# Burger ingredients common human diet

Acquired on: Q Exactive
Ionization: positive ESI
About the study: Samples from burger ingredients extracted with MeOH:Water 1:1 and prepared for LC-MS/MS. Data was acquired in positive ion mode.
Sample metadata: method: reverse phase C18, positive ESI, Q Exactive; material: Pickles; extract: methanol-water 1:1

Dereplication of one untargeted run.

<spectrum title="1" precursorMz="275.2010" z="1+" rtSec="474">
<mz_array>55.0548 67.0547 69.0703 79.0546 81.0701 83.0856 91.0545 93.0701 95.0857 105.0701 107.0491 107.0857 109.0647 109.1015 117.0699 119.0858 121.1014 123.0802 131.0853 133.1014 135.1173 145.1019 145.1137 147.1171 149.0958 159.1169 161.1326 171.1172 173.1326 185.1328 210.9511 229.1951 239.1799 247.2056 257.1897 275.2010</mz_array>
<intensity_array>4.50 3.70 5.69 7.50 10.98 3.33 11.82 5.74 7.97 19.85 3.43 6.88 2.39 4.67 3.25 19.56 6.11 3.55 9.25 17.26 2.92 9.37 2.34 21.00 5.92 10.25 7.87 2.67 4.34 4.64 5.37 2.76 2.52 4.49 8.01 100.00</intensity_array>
<annotation>"C4H7+" "C5H7+" "C5H9+" "C6H7+ (loss of C12H20O2)" "C6H9+ (loss of C12H18O2)" "C6H11+ (loss of C12H16O2)" "C7H7+ (loss of C11H20O2)" "C7H9+ (loss of C11H18O2)" "C7H11+ (loss of C11H16O2)" "C8H9+ (loss of C10H18O2)" "C7H7O+ (loss of C11H20O)" "C8H11+ (loss of C10H16O2)" "C7H9O+ (loss of C11H18O)" "C8H13+ (loss of C10H14O2)" "C9H9+ (loss of C9H18O2)" "C9H11+ (loss of C9H16O2)" "C9H13+ (loss of C9H14O2)" "C8H11O+ (loss of C10H16O)" "C10H11+ (loss of C8H16O2)" "C10H13+ (loss of C8H14O2)" "C10H15+ (loss of C8H12O2)" "C11H13+ (loss of C7H14O2)" "" "C11H15+ (loss of C7H12O2)" "C10H13O+ (loss of C8H14O)" "C12H15+ (loss of C6H12O2)" "C12H17+ (loss of C6H10O2)" "C13H15+ (loss of C5H12O2)" "C13H17+ (loss of C5H10O2)" "C14H17+ (loss of C4H10O2)" "" "C17H25+ (loss of CH2O2)" "C18H23+ (loss of 2 H2O)" "C17H27O+ (loss of CO)" "C18H25O+ (loss of H2O)" "C18H27O2+ (precursor)"</annotation>
</spectrum>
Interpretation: Ion formula C18H27O2+; adduct and structure open. Likely class: Fatty Acyls.

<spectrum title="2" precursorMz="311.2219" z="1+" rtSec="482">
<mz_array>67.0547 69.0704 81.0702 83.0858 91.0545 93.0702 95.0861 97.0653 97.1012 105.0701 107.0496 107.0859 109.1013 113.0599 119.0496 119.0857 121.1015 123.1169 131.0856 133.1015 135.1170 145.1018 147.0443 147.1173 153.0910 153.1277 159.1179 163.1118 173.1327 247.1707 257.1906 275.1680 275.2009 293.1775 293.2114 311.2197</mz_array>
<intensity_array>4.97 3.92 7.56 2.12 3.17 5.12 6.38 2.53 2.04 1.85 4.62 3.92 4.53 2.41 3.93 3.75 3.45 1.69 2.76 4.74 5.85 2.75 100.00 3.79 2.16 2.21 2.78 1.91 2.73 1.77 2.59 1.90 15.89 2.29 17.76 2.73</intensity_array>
<annotation>"C5H7+" "" "C6H9+" "" "" "C7H9+" "C7H11+" "" "" "" "C7H7O+" "" "C8H13+" "" "" "" "" "" "" "C10H13+ (loss of C8H18O4)" "C10H15+ (loss of C8H16O4)" "" "C9H7O2+ (loss of C9H24O2)" "" "" "" "" "" "" "" "" "" "C18H27O2+ (loss of 2 H2O)" "" "C18H29O3+ (loss of H2O)" "C18H31O4+ (precursor)"</annotation>
</spectrum>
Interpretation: Ion formula C18H31O4+; adduct and structure open.

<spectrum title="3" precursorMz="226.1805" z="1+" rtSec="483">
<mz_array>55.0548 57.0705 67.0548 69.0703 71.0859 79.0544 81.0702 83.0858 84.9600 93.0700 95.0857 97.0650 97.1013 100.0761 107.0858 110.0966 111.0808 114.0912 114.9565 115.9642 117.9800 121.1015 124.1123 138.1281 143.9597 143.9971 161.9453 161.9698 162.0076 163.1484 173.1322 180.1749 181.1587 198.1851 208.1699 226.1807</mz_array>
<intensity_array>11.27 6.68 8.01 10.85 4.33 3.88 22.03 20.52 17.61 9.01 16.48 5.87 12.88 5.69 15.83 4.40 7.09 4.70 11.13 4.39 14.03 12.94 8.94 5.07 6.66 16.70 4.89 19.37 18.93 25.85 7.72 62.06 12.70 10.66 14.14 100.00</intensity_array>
<annotation>"C4H7+ (loss of C9H17NO2)" "C4H9+ (loss of C9H15NO2)" "C5H7+ (loss of C8H17NO2)" "C5H9+ (loss of C8H15NO2)" "C5H11+ (loss of C8H13NO2)" "C6H7+ (loss of C7H17NO2)" "C6H9+ (loss of C7H15NO2)" "C6H11+ (loss of C7H13NO2)" "" "C7H9+ (loss of C6H15NO2)" "C7H11+ (loss of C6H13NO2)" "C6H9O+ (loss of C7H15NO)" "C7H13+ (loss of C6H11NO2)" "C5H10NO+ (loss of C8H14O)" "C8H11+ (loss of C5H13NO2)" "C7H12N+ (loss of C6H12O2)" "C7H11O+ (loss of C6H13NO)" "C6H12NO+ (loss of C7H12O)" "" "" "" "C9H13+ (loss of C4H11NO2)" "C8H14N+ (loss of C5H10O2)" "C9H16N+ (loss of C4H8O2)" "" "" "" "" "" "C12H19+ (loss of CH5NO2)" "C13H17+ (loss of 2 H2O + NH3)" "C12H22N+ (loss of CH2O2)" "C12H21O+ (loss of CH3NO)" "C12H24NO+ (loss of CO)" "C13H22NO+ (loss of H2O)" "C13H24NO2+ (precursor)"</annotation>
</spectrum>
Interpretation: Ion formula C13H24NO2+; adduct and structure open.

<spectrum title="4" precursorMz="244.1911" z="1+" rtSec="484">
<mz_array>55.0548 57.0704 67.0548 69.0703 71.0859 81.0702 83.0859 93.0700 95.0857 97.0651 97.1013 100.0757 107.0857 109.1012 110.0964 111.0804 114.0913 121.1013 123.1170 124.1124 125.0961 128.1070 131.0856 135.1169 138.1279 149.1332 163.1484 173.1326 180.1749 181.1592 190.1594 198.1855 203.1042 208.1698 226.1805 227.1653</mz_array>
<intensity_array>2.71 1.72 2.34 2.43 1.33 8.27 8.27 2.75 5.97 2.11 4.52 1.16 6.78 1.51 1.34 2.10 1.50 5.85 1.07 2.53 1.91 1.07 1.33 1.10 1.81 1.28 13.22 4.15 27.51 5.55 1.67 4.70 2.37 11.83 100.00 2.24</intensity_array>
<annotation>"" "" "" "" "" "C6H9+ (loss of C7H17NO3)" "C6H11+ (loss of C7H15NO3)" "" "C7H11+ (loss of C6H15NO3)" "" "C7H13+ (loss of C6H13NO3)" "" "C8H11+ (loss of C5H15NO3)" "" "" "" "" "C9H13+ (loss of C4H13NO3)" "" "" "" "" "" "" "" "" "C12H19+ (loss of CH7NO3)" "C13H17+ (loss of H9NO3)" "C12H22N+ (loss of CH2O2 + H2O)" "C12H21O+ (loss of CH5NO2)" "" "C12H24NO+ (loss of CH2O2)" "" "C13H22NO+ (loss of 2 H2O)" "C13H24NO2+ (loss of H2O)" ""</annotation>
</spectrum>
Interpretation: Likely formula C13H25NO3 ([M+H]+, ion C13H26NO3+).
Chance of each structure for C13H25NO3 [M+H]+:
  13-amino-13-oxotridecanoic acid, NC(=O)CCCCCCCCCCCC(=O)O (in silico): 21%
  something else: 79%

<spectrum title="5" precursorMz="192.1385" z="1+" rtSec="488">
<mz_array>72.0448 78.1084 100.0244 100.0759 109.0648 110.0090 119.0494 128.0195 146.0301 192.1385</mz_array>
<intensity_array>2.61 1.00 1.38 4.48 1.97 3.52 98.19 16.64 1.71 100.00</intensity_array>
<annotation>"" "" "" "C5H10NO+ (loss of C7H8)" "" "" "C8H7O+ (loss of C4H11N)" "" "" "C12H18NO+ (precursor)"</annotation>
</spectrum>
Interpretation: Ion formula C12H18NO+; adduct and structure open.

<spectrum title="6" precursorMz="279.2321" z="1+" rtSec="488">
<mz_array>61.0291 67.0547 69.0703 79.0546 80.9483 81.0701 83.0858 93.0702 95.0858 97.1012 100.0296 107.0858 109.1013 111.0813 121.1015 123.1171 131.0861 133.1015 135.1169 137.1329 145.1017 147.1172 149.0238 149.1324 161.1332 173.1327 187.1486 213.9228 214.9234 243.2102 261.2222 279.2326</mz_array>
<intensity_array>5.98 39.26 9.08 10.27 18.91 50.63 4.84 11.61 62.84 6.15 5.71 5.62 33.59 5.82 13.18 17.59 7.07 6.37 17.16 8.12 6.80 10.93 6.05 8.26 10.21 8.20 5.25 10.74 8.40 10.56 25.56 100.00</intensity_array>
<annotation>"C2H5O2+" "C5H7+" "C5H9+" "C6H7+" "" "C6H9+ (loss of C12H22O2)" "C6H11+ (loss of C12H20O2)" "C7H9+ (loss of C11H22O2)" "C7H11+ (loss of C11H20O2)" "C7H13+ (loss of C11H18O2)" "" "C8H11+ (loss of C10H20O2)" "C8H13+ (loss of C10H18O2)" "C7H11O+ (loss of C11H20O)" "C9H13+ (loss of C9H18O2)" "C9H15+ (loss of C9H16O2)" "C10H11+ (loss of C8H20O2)" "C10H13+ (loss of C8H18O2)" "C10H15+ (loss of C8H16O2)" "C10H17+ (loss of C8H14O2)" "C11H13+ (loss of C7H18O2)" "C11H15+ (loss of C7H16O2)" "" "C11H17+ (loss of C7H14O2)" "C12H17+ (loss of C6H14O2)" "" "" "" "" "C18H27+ (loss of 2 H2O)" "C18H29O+ (loss of H2O)" "C18H31O2+ (precursor)"</annotation>
</spectrum>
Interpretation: Ion formula C18H31O2+; adduct and structure open.

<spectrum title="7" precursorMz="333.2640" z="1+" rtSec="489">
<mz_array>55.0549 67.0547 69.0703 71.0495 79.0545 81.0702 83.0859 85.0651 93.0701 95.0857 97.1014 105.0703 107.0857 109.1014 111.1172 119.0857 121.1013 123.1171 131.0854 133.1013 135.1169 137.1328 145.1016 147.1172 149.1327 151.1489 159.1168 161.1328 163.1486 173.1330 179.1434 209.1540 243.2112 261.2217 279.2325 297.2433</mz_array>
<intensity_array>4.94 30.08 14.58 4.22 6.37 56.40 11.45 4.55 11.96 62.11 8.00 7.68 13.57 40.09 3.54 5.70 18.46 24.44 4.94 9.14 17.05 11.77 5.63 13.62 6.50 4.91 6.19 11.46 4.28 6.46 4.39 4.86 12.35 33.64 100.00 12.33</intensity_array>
<annotation>"C4H7+" "C5H7+" "C5H9+" "" "C6H7+" "C6H9+" "C6H11+" "" "C7H9+" "C7H11+" "C7H13+" "C8H9+" "C8H11+" "C8H13+" "" "C9H11+" "C9H13+" "C9H15+" "C10H11+" "C10H13+" "C10H15+ (loss of C8H22O5)" "C10H17+ (loss of C8H20O5)" "C11H13+ (loss of C7H24O5)" "C11H15+ (loss of C7H22O5)" "C11H17+ (loss of C7H20O5)" "C11H19+ (loss of C7H18O5)" "C12H15+ (loss of C6H22O5)" "C12H17+ (loss of C6H20O5)" "C12H19+ (loss of C6H18O5)" "C13H17+ (loss of C5H20O5)" "" "" "C18H27+ (loss of H10O5)" "C18H29O+ (loss of H8O4)" "C18H31O2+ (loss of 3 H2O)" "C18H33O3+ (loss of 2 H2O)"</annotation>
</spectrum>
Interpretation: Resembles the [M+H]+ spectrum of 13,14-dihydro Prostaglandin F1-alpha (CCCCCC(O)CCC1C(O)CC(O)C1CCCCCCC(=O)O, m/z 359.2792); the precursor differs by -C2H2. Formula C18H36O5, [M+H]+. Likely change: C2H2 fewer. The formula is firmer than the structure.

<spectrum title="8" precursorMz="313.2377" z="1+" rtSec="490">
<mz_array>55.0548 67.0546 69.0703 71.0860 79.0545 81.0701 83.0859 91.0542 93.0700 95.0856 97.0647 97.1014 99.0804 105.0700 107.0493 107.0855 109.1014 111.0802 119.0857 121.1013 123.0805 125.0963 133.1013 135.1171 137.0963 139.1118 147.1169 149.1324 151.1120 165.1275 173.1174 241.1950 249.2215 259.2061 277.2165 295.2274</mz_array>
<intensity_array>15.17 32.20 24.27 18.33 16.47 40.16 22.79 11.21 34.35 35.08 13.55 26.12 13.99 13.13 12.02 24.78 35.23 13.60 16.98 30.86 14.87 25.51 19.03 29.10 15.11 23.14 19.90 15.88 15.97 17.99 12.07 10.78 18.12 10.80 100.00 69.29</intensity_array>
<annotation>"C4H7+" "C5H7+" "C5H9+" "C5H11+" "C6H7+" "C6H9+" "C6H11+" "C7H7+" "C7H9+" "C7H11+" "C6H9O+" "C7H13+" "C6H11O+" "C8H9+" "" "C8H11+" "C8H13+" "C7H11O+" "C9H11+ (loss of C9H22O4)" "C9H13+ (loss of C9H20O4)" "C8H11O+ (loss of C10H22O3)" "C8H13O+ (loss of C10H20O3)" "C10H13+ (loss of C8H20O4)" "C10H15+ (loss of C8H18O4)" "C9H13O+ (loss of C9H20O3)" "C9H15O+ (loss of C9H18O3)" "C11H15+ (loss of C7H18O4)" "C11H17+ (loss of C7H16O4)" "C10H15O+ (loss of C8H18O3)" "C11H17O+ (loss of C7H16O3)" "" "C18H25+ (loss of H8O4)" "" "C18H27O+ (loss of 3 H2O)" "C18H29O2+ (loss of 2 H2O)" "C18H31O3+ (loss of H2O)"</annotation>
</spectrum>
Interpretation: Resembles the [M+H-H2O]+ spectrum of FA 18:2;O3 (m/z 311.2217); the precursor differs by +H2. Ion formula C18H33O4+. Probably two more hydrogens (a reduced form); the site is not known. The formula is firmer than the structure.
